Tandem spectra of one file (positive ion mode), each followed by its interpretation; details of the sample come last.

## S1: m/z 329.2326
picco 81.070: 30 <C6H9+>
picco 91.054: 31 <C7H7+>
picco 95.049: 60 <C6H7O+>
picco 107.086: 34 <C8H11+>
picco 129.070: 25 <C10H9+>
picco 133.101: 69 <C10H13+ (loss of C8H20O5)>
picco 147.117: 41 <C11H15+ (loss of C7H18O5)>
picco 149.096: 32 <C10H13O+ (loss of C8H20O4)>
picco 151.112: 66 <C10H15O+ (loss of C8H18O4)>
picco 157.102: 28 <C12H13+ (loss of C6H20O5)>
picco 165.128: 24 <C11H17O+ (loss of C7H16O4)>
picco 175.112: 53 <C12H15O+ (loss of C6H18O4)>
picco 193.123: 82
picco 211.133: 100 <C12H19O3+ (loss of C6H14O2)>
Assignment: Ion formula C18H33O5+; adduct and structure open. This ion alone may not settle the call. Retention time: 559 s.

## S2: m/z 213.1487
picco 67.055: 72 <C5H7+ (loss of C7H14O3)>
picco 69.070: 24 <C5H9+ (loss of C7H12O3)>
picco 79.054: 28 <C6H7+ (loss of C6H14O3)>
picco 81.070: 100 <C6H9+ (loss of C6H12O3)>
picco 83.086: 21 <C6H11+ (loss of C6H10O3)>
picco 93.070: 70 <C7H9+ (loss of C5H12O3)>
picco 95.086: 30 <C7H11+ (loss of C5H10O3)>
picco 107.086: 37 <C8H11+ (loss of C4H10O3)>
picco 121.101: 27 <C9H13+ (loss of C3H8O3)>
picco 133.101: 23 <C10H13+ (loss of C2H8O3)>
picco 135.117: 32 <C10H15+ (loss of C2H6O3)>
picco 149.133: 77 <C11H17+ (loss of CH2O2 + H2O)>
picco 159.117: 34 <C12H15+ (loss of 3 H2O)>
picco 195.138: 26 <C12H19O2+ (loss of H2O)>
Assignment: Ion formula C12H21O3+; adduct and structure open. Retention time: 546 s.

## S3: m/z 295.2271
picco 67.055: 55 <C5H7+>
picco 71.086: 45 <C5H11+>
picco 81.070: 64 <C6H9+>
picco 83.086: 47 <C6H11+>
picco 93.070: 28 <C7H9+>
picco 95.086: 46 <C7H11+>
picco 99.081: 40 <C6H11O+ (loss of C12H20O2)>
picco 107.086: 27 <C8H11+ (loss of C10H20O3)>
picco 121.101: 33 <C9H13+ (loss of C9H18O3)>
picco 135.117: 24 <C10H15+ (loss of C8H16O3)>
picco 151.112: 37 <C10H15O+ (loss of C8H16O2)>
picco 259.206: 38 <C18H27O+ (loss of 2 H2O)>
picco 277.217: 100 <C18H29O2+ (loss of H2O)>
picco 295.227: 36 <C18H31O3+ precursor>
Assignment: Ion formula C18H31O3+; adduct and structure open. Retention time: 564 s.

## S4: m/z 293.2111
picco 79.055: 20 <C6H7+>
picco 81.070: 26 <C6H9+>
picco 93.070: 30 <C7H9+>
picco 95.049: 33 <C6H7O+ (loss of C12H22O2)>
picco 95.086: 21 <C7H11+ (loss of C11H18O3)>
picco 105.070: 22 <C8H9+ (loss of C10H20O3)>
picco 107.086: 66 <C8H11+ (loss of C10H18O3)>
picco 119.086: 28 <C9H11+ (loss of C9H18O3)>
picco 125.096: 26 <C8H13O+ (loss of C10H16O2)>
picco 133.101: 27 <C10H13+ (loss of C8H16O3)>
picco 145.102: 21 <C11H13+ (loss of C7H16O3)>
picco 151.112: 23 <C10H15O+ (loss of C8H14O2)>
picco 275.201: 100 <C18H27O2+ (loss of H2O)>
picco 293.210: 93 <C18H29O3+ precursor>
Assignment: Ion formula C18H29O3+; adduct and structure open. Likely class: Fatty Acyls. Retention time: 565 s.

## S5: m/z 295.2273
picco 57.070: 22 <C4H9+>
picco 67.055: 49 <C5H7+>
picco 71.086: 23 <C5H11+>
picco 81.070: 44 <C6H9+>
picco 85.065: 25 <C5H9O+>
picco 93.070: 28 <C7H9+>
picco 95.086: 32 <C7H11+>
picco 107.086: 27 <C8H11+ (loss of C10H20O3)>
picco 109.101: 34 <C8H13+ (loss of C10H18O3)>
picco 121.101: 23 <C9H13+ (loss of C9H18O3)>
picco 135.117: 24 <C10H15+ (loss of C8H16O3)>
picco 137.096: 21 <C9H13O+ (loss of C9H18O2)>
picco 259.206: 24 <C18H27O+ (loss of 2 H2O)>
picco 277.217: 100 <C18H29O2+ (loss of H2O)>
Assignment: Ion formula C18H31O3+; adduct and structure open. Retention time: 555 s.

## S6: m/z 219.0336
picco 73.011: 35 <C3H5S+ (loss of C6H10S2)>
picco 106.998: 13 <C3H7S2+ (loss of C6H8S)>
picco 112.034: 4
picco 113.042: 100 <C6H9S+ (loss of C3H6S2)>
picco 145.015: 14 <C6H9S2+ (loss of C3H6S)>
Assignment: Ion formula C9H15S3+; adduct and structure open. Retention time: 544 s.
Structure candidates for C9H14S3 [M+H]+, most likely first: 2-[(prop-2-enyldisulfanyl)methyl]-3,4-dihydro-2H-thiopyran, C=CCSSCC1CCC=CS1 0.11; 3-[(prop-2-enyldisulfanyl)methyl]-3,4-dihydro-2H-thiopyran, C=CCSSCC1CC=CSC1 0.04; none of these 0.85

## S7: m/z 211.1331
picco 67.055: 43 <C5H7+ (loss of C7H12O3)>
picco 79.055: 42 <C6H7+ (loss of C6H12O3)>
picco 81.070: 66 <C6H9+ (loss of C6H10O3)>
picco 91.054: 61 <C7H7+ (loss of C5H12O3)>
picco 93.070: 39 <C7H9+ (loss of C5H10O3)>
picco 95.049: 100 <C6H7O+ (loss of C6H12O2)>
picco 105.070: 50 <C8H9+ (loss of C4H10O3)>
picco 107.086: 52 <C8H11+ (loss of C4H8O3)>
picco 128.951: 52
picco 133.101: 63 <C10H13+ (loss of C2H6O3)>
picco 147.117: 59 <C11H15+ (loss of CH2O2 + H2O)>
picco 151.112: 55 <C10H15O+ (loss of C2H4O2)>
picco 175.112: 47 <C12H15O+ (loss of 2 H2O)>
picco 193.123: 54 <C12H17O2+ (loss of H2O)>
Assignment: Ion formula C12H19O3+; adduct and structure open. Retention time: 558 s.

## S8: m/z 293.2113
picco 67.055: 8 <C5H7+>
picco 93.070: 8 <C7H9+>
picco 95.049: 8 <C6H7O+ (loss of C12H22O2)>
picco 95.086: 11 <C7H11+ (loss of C11H18O3)>
picco 105.070: 8 <C8H9+ (loss of C10H20O3)>
picco 107.086: 14 <C8H11+ (loss of C10H18O3)>
picco 119.086: 10 <C9H11+ (loss of C9H18O3)>
picco 125.096: 10 <C8H13O+ (loss of C10H16O2)>
picco 133.101: 11 <C10H13+ (loss of C8H16O3)>
picco 145.101: 9 <C11H13+ (loss of C7H16O3)>
picco 147.117: 16 <C11H15+ (loss of C7H14O3)>
picco 149.096: 21 <C10H13O+ (loss of C8H16O2)>
picco 275.201: 100 <C18H27O2+ (loss of H2O)>
picco 293.212: 42 <C18H29O3+ precursor>
Assignment: Ion formula C18H29O3+; adduct and structure open. Retention time: 543 s.

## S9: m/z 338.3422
picco 57.070: 31 <C4H9+>
picco 69.070: 45 <C5H9+>
picco 71.086: 22 <C5H11+>
picco 81.070: 30 <C6H9+>
picco 83.086: 47 <C6H11+>
picco 95.086: 31 <C7H11+>
picco 97.101: 51 <C7H13+>
picco 109.101: 21 <C8H13+>
picco 111.117: 25 <C8H15+>
picco 121.101: 19 <C9H13+>
picco 135.117: 23 <C10H15+>
picco 303.306: 34 <C22H39+ (loss of H2O + NH3)>
picco 321.315: 42 <C22H41O+ (loss of NH3)>
picco 338.342: 100 <C22H44NO+ precursor>
Assignment: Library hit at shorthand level: FA 22:1 amide | C22H43NO | [M+H]+. Class: fatty acid amide. Retention time: 581 s.

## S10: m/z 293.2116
picco 79.055: 22 <C6H7+>
picco 81.070: 22 <C6H9+>
picco 93.070: 19 <C7H9+>
picco 95.049: 44 <C6H7O+ (loss of C12H22O2)>
picco 105.070: 20 <C8H9+ (loss of C10H20O3)>
picco 107.086: 100 <C8H11+ (loss of C10H18O3)>
picco 125.096: 23 <C8H13O+ (loss of C10H16O2)>
picco 133.102: 24 <C10H13+ (loss of C8H16O3)>
picco 145.102: 20 <C11H13+ (loss of C7H16O3)>
picco 149.096: 38 <C10H13O+ (loss of C8H16O2)>
picco 151.112: 31 <C10H15O+ (loss of C8H14O2)>
picco 257.190: 19 <C18H25O+ (loss of 2 H2O)>
picco 275.201: 94 <C18H27O2+ (loss of H2O)>
picco 293.211: 85 <C18H29O3+ precursor>
Assignment: Ion formula C18H29O3+; adduct and structure open. Likely class: Fatty Acyls. Retention time: 572 s.

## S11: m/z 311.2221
picco 67.055: 17 <C5H7+>
picco 71.086: 38 <C5H11+>
picco 81.070: 14 <C6H9+>
picco 95.086: 18 <C7H11+>
picco 99.081: 27 <C6H11O+>
picco 109.101: 24 <C8H13+>
picco 113.042: 20
picco 139.112: 35
picco 151.112: 32 <C10H15O+ (loss of C8H16O3)>
picco 155.107: 15
picco 177.128: 17 <C12H17O+ (loss of C6H14O3)>
picco 275.201: 25 <C18H27O2+ (loss of 2 H2O)>
picco 293.211: 100 <C18H29O3+ (loss of H2O)>
picco 311.222: 17 <C18H31O4+ precursor>
Assignment: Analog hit: FA 18:2;O | [M+H]+ | delta +13.9793 | +O -H2. That gives C18H30O4 ([M+H]+). The formula is firmer than the structure. Retention time: 532 s.

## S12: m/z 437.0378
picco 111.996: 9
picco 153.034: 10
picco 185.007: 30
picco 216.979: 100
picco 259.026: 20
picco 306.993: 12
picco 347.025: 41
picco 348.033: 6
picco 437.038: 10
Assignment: Unknown. Retention time: 537 s.

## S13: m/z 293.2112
picco 55.018: 20 <C3H3O+>
picco 67.055: 15 <C5H7+>
picco 69.071: 14 <C5H9+>
picco 81.070: 18 <C6H9+>
picco 95.049: 31 <C6H7O+ (loss of C12H22O2)>
picco 95.086: 17 <C7H11+ (loss of C11H18O3)>
picco 97.065: 34 <C6H9O+ (loss of C12H20O2)>
picco 107.086: 18 <C8H11+ (loss of C10H18O3)>
picco 133.102: 17 <C10H13+ (loss of C8H16O3)>
picco 151.112: 25 <C10H15O+ (loss of C8H14O2)>
picco 163.113: 14 <C11H15O+ (loss of C7H14O2)>
picco 177.128: 16 <C12H17O+ (loss of C6H12O2)>
picco 275.201: 42 <C18H27O2+ (loss of H2O)>
picco 293.211: 100 <C18H29O3+ precursor>
Assignment: Ion formula C18H29O3+; adduct and structure open. Likely class: Fatty Acyls. Retention time: 580 s.

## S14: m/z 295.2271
picco 67.055: 39 <C5H7+>
picco 71.086: 19 <C5H11+>
picco 81.070: 33 <C6H9+>
picco 85.065: 20 <C5H9O+>
picco 93.070: 29 <C7H9+>
picco 95.049: 27 <C6H7O+>
picco 95.086: 38 <C7H11+>
picco 107.086: 24 <C8H11+ (loss of C10H20O3)>
picco 109.101: 29 <C8H13+ (loss of C10H18O3)>
picco 111.081: 21 <C7H11O+ (loss of C11H20O2)>
picco 121.102: 24 <C9H13+ (loss of C9H18O3)>
picco 259.206: 18 <C18H27O+ (loss of 2 H2O)>
picco 277.217: 100 <C18H29O2+ (loss of H2O)>
picco 295.227: 39 <C18H31O3+ precursor>
Assignment: Ion formula C18H31O3+; adduct and structure open. Retention time: 549 s.

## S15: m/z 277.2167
picco 67.055: 14 <C5H7+>
picco 79.055: 14 <C6H7+ (loss of C12H22O2)>
picco 81.070: 19 <C6H9+ (loss of C12H20O2)>
picco 93.070: 29 <C7H9+ (loss of C11H20O2)>
picco 95.086: 24 <C7H11+ (loss of C11H18O2)>
picco 107.086: 31 <C8H11+ (loss of C10H18O2)>
picco 109.101: 12 <C8H13+ (loss of C10H16O2)>
picco 121.101: 33 <C9H13+ (loss of C9H16O2)>
picco 133.101: 8 <C10H13+ (loss of C8H16O2)>
picco 135.117: 41 <C10H15+ (loss of C8H14O2)>
picco 147.117: 10 <C11H15+ (loss of C7H14O2)>
picco 149.133: 24 <C11H17+ (loss of C7H12O2)>
picco 259.206: 8 <C18H27O+ (loss of H2O)>
picco 277.217: 100 <C18H29O2+ precursor>
Assignment: Ion formula C18H29O2+; adduct and structure open. Retention time: 542 s.

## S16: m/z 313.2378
picco 67.055: 20 <C5H7+>
picco 71.086: 24 <C5H11+>
picco 81.070: 17 <C6H9+>
picco 97.101: 22 <C7H13+>
picco 99.081: 20 <C6H11O+>
picco 107.086: 19 <C8H11+>
picco 109.101: 21 <C8H13+>
picco 125.096: 23 <C8H13O+ (loss of C10H20O3)>
picco 135.117: 16 <C10H15+ (loss of C8H18O4)>
picco 141.128: 63 <C9H17O+ (loss of C9H16O3)>
picco 169.123: 27 <C10H17O2+ (loss of C8H16O2)>
picco 189.112: 22 <C9H17O4+ (loss of C9H16)>
picco 277.217: 68 <C18H29O2+ (loss of 2 H2O)>
picco 295.227: 100 <C18H31O3+ (loss of H2O)>
Assignment: Ion formula C18H33O4+; adduct and structure open. Retention time: 538 s.

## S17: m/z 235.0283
picco 58.996: 5 <C2H3S+ (loss of C7H12OS2)>
picco 61.011: 8 <C2H5S+ (loss of C7H10OS2)>
picco 93.070: 7 <C7H9+ (loss of C2H6OS3)>
picco 101.042: 7 <C5H9S+ (loss of C4H6OS2)>
picco 104.983: 22 <C3H5S2+ (loss of C6H10OS)>
picco 111.026: 12 <C6H7S+ (loss of C3H8OS2)>
picco 112.034: 21
picco 113.042: 100 <C6H9S+ (loss of C3H6OS2)>
picco 129.037: 12 <C6H9OS+ (loss of C3H6S2)>
picco 130.045: 8
picco 142.999: 24 <C6H7S2+ (loss of C3H8OS)>
picco 144.006: 11
picco 161.009: 11 <C6H9OS2+ (loss of C3H6S)>
picco 235.028: 7 <C9H15OS3+ precursor>
Assignment: Ion formula C9H15OS3+; adduct and structure open. Retention time: 533 s.
Structure candidates for C9H14OS3 [M+H]+, most likely first: Ajoene, C=CCSSC=CC[S+]([O-])CC=C 0.30; none of these 0.70

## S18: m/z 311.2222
picco 67.055: 10 <C5H7+>
picco 74.097: 12
picco 81.070: 15 <C6H9+>
picco 93.070: 12 <C7H9+>
picco 95.049: 9 <C6H7O+>
picco 95.086: 13 <C7H11+>
picco 107.086: 12 <C8H11+>
picco 109.101: 14 <C8H13+>
picco 133.101: 14 <C10H13+ (loss of C8H18O4)>
picco 135.117: 13 <C10H15+ (loss of C8H16O4)>
picco 167.086: 20 <C13H11+ (loss of C5H20O4)>
picco 247.206: 14 <C17H27O+ (loss of CH2O2 + H2O)>
picco 275.201: 43 <C18H27O2+ (loss of 2 H2O)>
picco 293.212: 100 <C18H29O3+ (loss of H2O)>
Assignment: Ion formula C18H31O4+; adduct and structure open. Retention time: 562 s.

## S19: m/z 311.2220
picco 57.070: 20 <C4H9+>
picco 67.055: 23 <C5H7+>
picco 81.070: 21 <C6H9+>
picco 95.086: 22 <C7H11+>
picco 109.102: 19 <C8H13+>
picco 121.101: 16 <C9H13+ (loss of C9H18O4)>
picco 125.096: 28 <C8H13O+ (loss of C10H18O3)>
picco 139.112: 20 <C9H15O+ (loss of C9H16O3)>
picco 169.122: 15 <C10H17O2+ (loss of C8H14O2)>
picco 209.117: 100 <C12H17O3+ (loss of C6H14O)>
picco 237.113: 90
picco 275.201: 46 <C18H27O2+ (loss of 2 H2O)>
picco 293.211: 83 <C18H29O3+ (loss of H2O)>
picco 311.221: 18 <C18H31O4+ precursor>
Assignment: Ion formula C18H31O4+; adduct and structure open. Likely class: Fatty Acyls. Retention time: 579 s.

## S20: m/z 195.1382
picco 67.055: 61 <C5H7+ (loss of C7H12O2)>
picco 79.055: 27 <C6H7+ (loss of C6H12O2)>
picco 81.070: 100 <C6H9+ (loss of C6H10O2)>
picco 91.054: 22 <C7H7+ (loss of C5H12O2)>
picco 93.070: 65 <C7H9+ (loss of C5H10O2)>
picco 95.086: 31 <C7H11+ (loss of C5H8O2)>
picco 107.086: 32 <C8H11+ (loss of C4H8O2)>
picco 112.967: 26
picco 133.101: 33 <C10H13+ (loss of C2H6O2)>
picco 135.117: 39 <C10H15+ (loss of C2H4O2)>
picco 149.133: 43 <C11H17+ (loss of CH2O2)>
picco 159.117: 30 <C12H15+ (loss of 2 H2O)>
picco 177.128: 24 <C12H17O+ (loss of H2O)>
picco 195.138: 42 <C12H19O2+ precursor>
Assignment: Ion formula C12H19O2+; adduct and structure open. Retention time: 546 s.

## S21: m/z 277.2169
picco 67.055: 13 <C5H7+>
picco 79.055: 13 <C6H7+ (loss of C12H22O2)>
picco 81.070: 21 <C6H9+ (loss of C12H20O2)>
picco 93.070: 28 <C7H9+ (loss of C11H20O2)>
picco 95.086: 14 <C7H11+ (loss of C11H18O2)>
picco 107.086: 25 <C8H11+ (loss of C10H18O2)>
picco 109.101: 11 <C8H13+ (loss of C10H16O2)>
picco 121.101: 22 <C9H13+ (loss of C9H16O2)>
picco 135.117: 28 <C10H15+ (loss of C8H14O2)>
picco 149.133: 17 <C11H17+ (loss of C7H12O2)>
picco 157.032: 11
picco 201.022: 21
picco 259.206: 10 <C18H27O+ (loss of H2O)>
picco 277.217: 100 <C18H29O2+ precursor>
Assignment: Ion formula C18H29O2+; adduct and structure open. Retention time: 554 s.

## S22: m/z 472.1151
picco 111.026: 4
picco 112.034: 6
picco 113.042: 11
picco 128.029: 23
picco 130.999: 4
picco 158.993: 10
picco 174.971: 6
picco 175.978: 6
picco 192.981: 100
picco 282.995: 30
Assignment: No annotation. Retention time: 577 s.

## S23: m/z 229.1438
picco 67.055: 41 <C5H7+ (loss of C7H14O4)>
picco 79.055: 39 <C6H7+ (loss of C6H14O4)>
picco 81.070: 55 <C6H9+ (loss of C6H12O4)>
picco 91.054: 54 <C7H7+ (loss of C5H14O4)>
picco 95.049: 100 <C6H7O+ (loss of C6H14O3)>
picco 105.070: 45 <C8H9+ (loss of C4H12O4)>
picco 107.086: 48 <C8H11+ (loss of C4H10O4)>
picco 119.086: 40 <C9H11+ (loss of C3H10O4)>
picco 133.101: 65 <C10H13+ (loss of C2H8O4)>
picco 135.081: 43 <C9H11O+ (loss of C3H10O3)>
picco 147.117: 63 <C11H15+ (loss of CH6O4)>
picco 151.112: 53 <C10H15O+ (loss of C2H6O3)>
picco 175.112: 55 <C12H15O+ (loss of 3 H2O)>
picco 193.123: 55 <C12H17O2+ (loss of 2 H2O)>
Assignment: Ion C12H21O4+, likely [M+H]+ of C12H20O4; structure open. Retention time: 568 s.

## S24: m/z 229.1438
picco 79.055: 44 <C6H7+ (loss of C6H14O4)>
picco 81.070: 72 <C6H9+ (loss of C6H12O4)>
picco 91.054: 66 <C7H7+ (loss of C5H14O4)>
picco 93.070: 47 <C7H9+ (loss of C5H12O4)>
picco 95.049: 100 <C6H7O+ (loss of C6H14O3)>
picco 105.070: 44 <C8H9+ (loss of C4H12O4)>
picco 107.086: 55 <C8H11+ (loss of C4H10O4)>
picco 129.070: 43 <C10H9+ (loss of C2H12O4)>
picco 133.101: 81 <C10H13+ (loss of C2H8O4)>
picco 135.081: 44 <C9H11O+ (loss of C3H10O3)>
picco 147.117: 62 <C11H15+ (loss of CH6O4)>
picco 151.112: 65 <C10H15O+ (loss of C2H6O3)>
picco 175.112: 56 <C12H15O+ (loss of 3 H2O)>
picco 193.123: 54 <C12H17O2+ (loss of 2 H2O)>
Assignment: Ion formula C12H21O4+; adduct and structure open. Retention time: 558 s.

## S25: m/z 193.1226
picco 81.070: 13 <C6H9+ (loss of C6H8O2)>
picco 91.055: 15 <C7H7+ (loss of C5H10O2)>
picco 93.070: 14 <C7H9+ (loss of C5H8O2)>
picco 95.049: 24 <C6H7O+ (loss of C6H10O)>
picco 95.086: 12 <C7H11+ (loss of C5H6O2)>
picco 105.070: 16 <C8H9+ (loss of C4H8O2)>
picco 109.065: 15 <C7H9O+ (loss of C5H8O)>
picco 128.029: 14
picco 133.101: 39 <C10H13+ (loss of C2H4O2)>
picco 135.081: 23 <C9H11O+ (loss of C3H6O)>
picco 147.117: 33 <C11H15+ (loss of CH2O2)>
picco 151.113: 14 <C10H15O+ (loss of C2H2O)>
picco 175.112: 28 <C12H15O+ (loss of H2O)>
picco 193.123: 100 <C12H17O2+ precursor>
Assignment: Ion formula C12H17O2+; adduct and structure open. Possibly an in-source product of S23. Retention time: 570 s.

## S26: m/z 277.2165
picco 67.055: 16 <C5H7+>
picco 79.054: 13 <C6H7+ (loss of C12H22O2)>
picco 81.070: 19 <C6H9+ (loss of C12H20O2)>
picco 93.070: 28 <C7H9+ (loss of C11H20O2)>
picco 95.086: 20 <C7H11+ (loss of C11H18O2)>
picco 107.086: 24 <C8H11+ (loss of C10H18O2)>
picco 111.081: 19 <C7H11O+ (loss of C11H18O)>
picco 121.101: 22 <C9H13+ (loss of C9H16O2)>
picco 133.101: 12 <C10H13+ (loss of C8H16O2)>
picco 135.117: 28 <C10H15+ (loss of C8H14O2)>
picco 147.117: 11 <C11H15+ (loss of C7H14O2)>
picco 149.133: 20 <C11H17+ (loss of C7H12O2)>
picco 259.206: 11 <C18H27O+ (loss of H2O)>
picco 277.217: 100 <C18H29O2+ precursor>
Assignment: Ion formula C18H29O2+; adduct and structure open. Retention time: 531 s.

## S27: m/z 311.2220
picco 79.055: 13 <C6H7+>
picco 81.070: 18 <C6H9+>
picco 83.086: 14 <C6H11+>
picco 93.070: 16 <C7H9+>
picco 95.086: 24 <C7H11+>
picco 97.102: 15 <C7H13+>
picco 107.086: 27 <C8H11+>
picco 109.101: 13 <C8H13+>
picco 133.101: 17 <C10H13+ (loss of C8H18O4)>
picco 147.117: 13 <C11H15+ (loss of C7H16O4)>
picco 149.096: 26 <C10H13O+ (loss of C8H18O3)>
picco 167.086: 44 <C13H11+ (loss of C5H20O4)>
picco 275.201: 100 <C18H27O2+ (loss of 2 H2O)>
picco 293.211: 66 <C18H29O3+ (loss of H2O)>
Assignment: Ion formula C18H31O4+; adduct and structure open. Likely class: Fatty Acyls. Retention time: 556 s.

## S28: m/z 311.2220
picco 55.018: 22 <C3H3O+>
picco 55.055: 21 <C4H7+>
picco 67.055: 28 <C5H7+>
picco 71.086: 19 <C5H11+>
picco 81.070: 27 <C6H9+>
picco 95.086: 26 <C7H11+>
picco 109.101: 34 <C8H13+>
picco 125.096: 64 <C8H13O+ (loss of C10H18O3)>
picco 133.101: 29 <C10H13+ (loss of C8H18O4)>
picco 141.091: 19 <C8H13O2+ (loss of C10H18O2)>
picco 167.107: 22 <C10H15O2+ (loss of C8H16O2)>
picco 195.138: 26 <C12H19O2+ (loss of C6H12O2)>
picco 275.201: 67 <C18H27O2+ (loss of 2 H2O)>
picco 293.211: 100 <C18H29O3+ (loss of H2O)>
Assignment: Ion formula C18H31O4+; adduct and structure open. Retention time: 567 s.

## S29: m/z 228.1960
picco 67.055: 29 <C5H7+ (loss of C8H19NO2)>
picco 69.070: 20 <C5H9+ (loss of C8H17NO2)>
picco 81.070: 40 <C6H9+ (loss of C7H17NO2)>
picco 83.086: 40 <C6H11+ (loss of C7H15NO2)>
picco 95.086: 100 <C7H11+ (loss of C6H15NO2)>
picco 97.101: 26 <C7H13+ (loss of C6H13NO2)>
picco 109.101: 60 <C8H13+ (loss of C5H13NO2)>
picco 119.086: 18 <C9H11+ (loss of C4H15NO2)>
picco 128.951: 30
picco 133.101: 22 <C10H13+ (loss of C3H13NO2)>
picco 163.940: 63
picco 175.148: 76 <C13H19+ (loss of 2 H2O + NH3)>
picco 186.956: 21
picco 193.159: 34 <C13H21O+ (loss of H2O + NH3)>
Assignment: Ion formula C13H26NO2+; adduct and structure open. Likely class: Fatty Acyls. Retention time: 531 s.

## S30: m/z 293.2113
picco 67.055: 12 <C5H7+>
picco 81.070: 17 <C6H9+>
picco 93.070: 12 <C7H9+>
picco 95.049: 17 <C6H7O+ (loss of C12H22O2)>
picco 95.086: 16 <C7H11+ (loss of C11H18O3)>
picco 107.086: 15 <C8H11+ (loss of C10H18O3)>
picco 109.101: 14 <C8H13+ (loss of C10H16O3)>
picco 133.102: 11 <C10H13+ (loss of C8H16O3)>
picco 135.117: 12 <C10H15+ (loss of C8H14O3)>
picco 137.096: 11 <C9H13O+ (loss of C9H16O2)>
picco 149.096: 13 <C10H13O+ (loss of C8H16O2)>
picco 151.112: 12 <C10H15O+ (loss of C8H14O2)>
picco 275.201: 39 <C18H27O2+ (loss of H2O)>
picco 293.211: 100 <C18H29O3+ precursor>
Assignment: Ion formula C18H29O3+; adduct and structure open. Retention time: 559 s.

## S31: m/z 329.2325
picco 69.070: 84 <C5H9+>
picco 73.011: 34
picco 97.065: 64 <C6H9O+>
picco 101.042: 47
picco 106.979: 46
picco 109.101: 34 <C8H13+>
picco 113.042: 79
picco 115.038: 55
picco 129.037: 74
picco 131.033: 55
picco 139.112: 52 <C9H15O+ (loss of C9H18O4)>
picco 157.122: 70 <C9H17O2+ (loss of C9H16O3)>
picco 173.118: 34 <C9H17O3+ (loss of C9H16O2)>
picco 293.212: 100 <C18H29O3+ (loss of 2 H2O)>
Assignment: Ion formula C18H33O5+; adduct and structure open. Retention time: 533 s.
Structure candidates for C18H32O5 [M+H]+, most likely first: Gliomasolide E, CCCCCC1CCCC(O)CC(O)CC(O)CC=CC(=O)O1 0.15; CC(CCCCC1OC(=O)C1CO)CC(C)CC(C)CC(=O)O 0.05; none of these 0.80

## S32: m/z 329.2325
picco 55.018: 17 <C3H3O+>
picco 67.055: 36 <C5H7+>
picco 79.055: 16 <C6H7+>
picco 81.070: 20 <C6H9+>
picco 83.049: 32 <C5H7O+>
picco 87.044: 28 <C4H7O2+>
picco 93.070: 19 <C7H9+>
picco 95.086: 16 <C7H11+>
picco 109.101: 82 <C8H13+>
picco 125.096: 45 <C8H13O+>
picco 139.112: 16 <C9H15O+ (loss of C9H18O4)>
picco 155.107: 81 <C9H15O2+ (loss of C9H18O3)>
picco 157.123: 77 <C9H17O2+ (loss of C9H16O3)>
picco 173.118: 100 <C9H17O3+ (loss of C9H16O2)>
Assignment: Ion C18H33O5+, likely [M+H]+ of C18H32O5; structure open. Retention time: 565 s.

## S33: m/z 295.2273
picco 67.055: 32 <C5H7+>
picco 71.086: 24 <C5H11+>
picco 81.070: 35 <C6H9+>
picco 83.086: 24 <C6H11+>
picco 93.070: 25 <C7H9+>
picco 95.086: 29 <C7H11+>
picco 107.086: 23 <C8H11+ (loss of C10H20O3)>
picco 111.081: 36 <C7H11O+ (loss of C11H20O2)>
picco 121.102: 24 <C9H13+ (loss of C9H18O3)>
picco 147.117: 22 <C11H15+ (loss of C7H16O3)>
picco 151.112: 21 <C10H15O+ (loss of C8H16O2)>
picco 165.128: 24 <C11H17O+ (loss of C7H14O2)>
picco 277.217: 100 <C18H29O2+ (loss of H2O)>
picco 295.227: 59 <C18H31O3+ precursor>
Assignment: Ion formula C18H31O3+; adduct and structure open. Retention time: 533 s.

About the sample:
Mass spectrometer: Q Exactive
Study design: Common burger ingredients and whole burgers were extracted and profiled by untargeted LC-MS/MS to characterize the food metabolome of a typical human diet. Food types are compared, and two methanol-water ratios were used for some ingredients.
This injection: material: Onions; extract: methanol-water 4:1; method: reverse phase C18, positive ESI, Q Exactive
Data set: Burger ingredients common human diet
Accession: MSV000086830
